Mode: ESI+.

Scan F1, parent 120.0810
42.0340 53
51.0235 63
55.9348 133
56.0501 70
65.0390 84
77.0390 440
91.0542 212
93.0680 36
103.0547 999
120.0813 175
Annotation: Ion formula C8H10N+; adduct and structure open. It comes off at 15.8 min.
Peak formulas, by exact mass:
  m/z 120.0813 C8H10N+ precursor
  m/z 103.0547 C8H7+ (NH3 lost)
  m/z 91.0542 C7H7+ (CH3N lost)
  m/z 77.0390 C6H5+ (C2H5N lost)
  m/z 65.0390 C5H5+ (C3H5N lost)
  m/z 56.0501 C3H6N+ (C5H4 lost)
  m/z 51.0235 C4H3+ (C4H7N lost)
  m/z 42.0340 C2H4N+ (C6H6 lost)

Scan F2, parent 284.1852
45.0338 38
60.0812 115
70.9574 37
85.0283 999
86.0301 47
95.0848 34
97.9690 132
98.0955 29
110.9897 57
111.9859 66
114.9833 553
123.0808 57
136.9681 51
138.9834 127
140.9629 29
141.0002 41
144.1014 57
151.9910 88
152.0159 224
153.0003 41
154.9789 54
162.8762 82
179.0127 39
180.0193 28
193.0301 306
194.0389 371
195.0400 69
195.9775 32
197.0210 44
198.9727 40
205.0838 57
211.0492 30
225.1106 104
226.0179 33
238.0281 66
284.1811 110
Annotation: [M+H]+ of CAR 8:2, C15H25NO4 (rule-based lipid annotation). It comes off at 16.0 min.
Peak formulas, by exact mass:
  m/z 225.1106 C12H17O4+ (C3H9N lost)
  m/z 144.1014 C7H14NO2+
  m/z 123.0808 C8H11O+
  m/z 85.0283 C4H5O2+
  m/z 60.0812 C3H10N+

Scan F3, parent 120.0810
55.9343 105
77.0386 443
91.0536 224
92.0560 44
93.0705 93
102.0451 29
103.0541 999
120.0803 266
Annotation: Ion formula C8H10N+; adduct and structure open. It comes off at 16.7 min.
Peak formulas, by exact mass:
  m/z 120.0803 C8H10N+ precursor
  m/z 103.0541 C8H7+ (NH3 lost)
  m/z 93.0705 C7H9+ (HCN lost)
  m/z 91.0536 C7H7+ (CH3N lost)
  m/z 77.0386 C6H5+ (C2H5N lost)

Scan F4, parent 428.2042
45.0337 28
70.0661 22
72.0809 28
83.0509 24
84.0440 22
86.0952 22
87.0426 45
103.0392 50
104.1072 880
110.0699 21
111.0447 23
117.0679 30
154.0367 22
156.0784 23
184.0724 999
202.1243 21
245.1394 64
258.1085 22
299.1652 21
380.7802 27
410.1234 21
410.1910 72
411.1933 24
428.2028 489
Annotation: Lipid LPC 9:1;O2 (C17H34NO9P, [M+H]+); chains and positions are not fixed. It comes off at 16.8 min.
Peak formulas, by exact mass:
  m/z 428.2028 C17H35NO9P+ precursor
  m/z 410.1910 C17H33NO8P+ (H2O lost)
  m/z 184.0724 C5H15NO4P+
  m/z 104.1072 C5H14NO+
  m/z 103.0392 C4H7O3+

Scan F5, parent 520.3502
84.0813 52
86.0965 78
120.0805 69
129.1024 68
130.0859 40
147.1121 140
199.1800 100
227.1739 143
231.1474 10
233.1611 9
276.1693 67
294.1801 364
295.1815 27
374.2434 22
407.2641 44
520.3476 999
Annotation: Ion C27H46N5O5+, likely [M+H]+ of C27H45N5O5; structure open. Likely class: Polypeptides. It comes off at 16.9 min.
Structure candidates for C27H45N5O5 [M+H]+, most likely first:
  CCCCC(N)C(=O)NC(CC(C)C)C(=O)NC(Cc1ccccc1)C(=O)NC(CCCCN)C(=O)O: 5%
  CCC(C)C(N)C(=O)NC(CC(C)C)C(=O)NC(Cc1ccccc1)C(=O)NC(CCCCN)C(=O)O (in silico): 5%
  CCC(C)C(N)C(=O)NC(C(=O)NC(Cc1ccccc1)C(=O)NC(CCCCN)C(=O)O)C(C)CC (in silico): 3%
  CC(C)CC(N)C(=O)NC(CC(C)C)C(=O)NC(Cc1ccccc1)C(=O)NC(CCCCN)C(=O)O (in silico): 3%
  CCC(C)C(NC(=O)C(N)CC(C)C)C(=O)NC(Cc1ccccc1)C(=O)NC(CCCCN)C(=O)O (in silico): 3%
  something else: 81%
Peak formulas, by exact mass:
  m/z 520.3476 C27H46N5O5+ precursor
  m/z 407.2641 C21H35N4O4+
  m/z 374.2434 C21H32N3O3+
  m/z 294.1801 C15H24N3O3+
  m/z 276.1693 C15H22N3O2+
  m/z 199.1800 C11H23N2O+
  m/z 147.1121 C6H15N2O2+
  m/z 130.0859 C6H12NO2+
  m/z 129.1024 C6H13N2O+
  m/z 120.0805 C8H10N+
  m/z 86.0965 C5H12N+
  m/z 84.0813 C5H10N+

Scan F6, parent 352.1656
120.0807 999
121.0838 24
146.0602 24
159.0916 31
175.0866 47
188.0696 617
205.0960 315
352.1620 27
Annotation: Level 2: H-phe-trp-oh | C20H21N3O3 | [M+H]+ | C(=O)(NC(Cc1c[nH]c2ccccc12)C(=O)O)C(N)Cc1ccccc1. Compound class: Carboxylic acids and derivatives. It comes off at 17.0 min.
Peak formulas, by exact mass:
  m/z 352.1620 C20H22N3O3+ precursor
  m/z 205.0960 C11H13N2O2+ (*NC(Cc1c[nH]c2ccccc12)C(=O)O)
  m/z 188.0696 C11H10NO2+ (*C(Cc1c[nH]c2ccccc12)C(=O)O)
  m/z 175.0866 C10H11N2O+
  m/z 159.0916 C10H11N2+ tryptophan immonium
  m/z 146.0602 C9H8NO+
  m/z 120.0807 C8H10N+ phenylalanine immonium

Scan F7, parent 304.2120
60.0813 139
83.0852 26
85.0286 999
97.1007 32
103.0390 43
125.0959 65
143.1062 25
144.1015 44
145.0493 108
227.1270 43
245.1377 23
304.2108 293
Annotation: Lipid: CAR 8:0;O (C15H29NO5, [M+H]+). Only the carbons, unsaturation and extra oxygens of the chain are known. It comes off at 17.0 min.
Peak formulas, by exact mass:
  m/z 304.2108 C15H30NO5+ precursor
  m/z 227.1270 C12H19O4+ (C3H11NO lost)
  m/z 145.0493 C6H9O4+
  m/z 144.1015 C7H14NO2+
  m/z 125.0959 C8H13O+
  m/z 103.0390 C4H7O3+
  m/z 85.0286 C4H5O2+
  m/z 60.0813 C3H10N+

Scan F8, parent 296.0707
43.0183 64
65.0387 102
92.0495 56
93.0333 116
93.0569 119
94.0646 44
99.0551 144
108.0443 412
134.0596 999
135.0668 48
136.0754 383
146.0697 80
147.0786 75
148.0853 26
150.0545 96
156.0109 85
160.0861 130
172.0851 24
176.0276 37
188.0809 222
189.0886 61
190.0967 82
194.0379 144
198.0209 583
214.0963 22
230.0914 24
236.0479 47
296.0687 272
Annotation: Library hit: Acetyl-sulfamethoxazole; C12H13N3O4S; [M+H]+; CC(=O)Nc1ccc(S(=O)(=O)Nc2cc(C)on2)cc1. It comes off at 17.2 min.
Peak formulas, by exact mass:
  m/z 296.0687 C12H14N3O4S+ precursor
  m/z 236.0479 C10H10N3O2S+ (C2H4O2 lost)
  m/z 230.0914 C12H12N3O2+ (H2O2S lost)
  m/z 214.0963 C12H12N3O+ (H2O3S lost)
  m/z 198.0209 C8H8NO3S+ (*S(=O)(=O)c1ccc(NC(C)=O)cc1)
  m/z 194.0379 C8H8N3OS+
  m/z 190.0967 C10H12N3O+
  m/z 188.0809 C10H10N3O+
  m/z 176.0276 C8H6N3S+
  m/z 160.0861 C9H10N3+
  m/z 156.0109 C6H6NO2S+
  m/z 150.0545 C8H8NO2+
  m/z 136.0754 C8H10NO+ (*c1ccc(NC(C)=O)cc1)
  m/z 134.0596 C8H8NO+ (*c1ccc(NC(C)=O)cc1)
  m/z 108.0443 C6H6NO+
  m/z 99.0551 C4H7N2O+ (*Nc1cc(C)on1)
  m/z 94.0646 C6H8N+
  m/z 93.0569 C6H7N+•
  m/z 93.0333 C6H5O+
  m/z 92.0495 C6H6N+
  m/z 65.0387 C5H5+

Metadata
Species: Homo sapiens
Instrument: 6545 Q-TOF LC/MS
Dataset: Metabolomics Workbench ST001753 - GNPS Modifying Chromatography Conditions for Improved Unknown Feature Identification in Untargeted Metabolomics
Keywords: GNPS
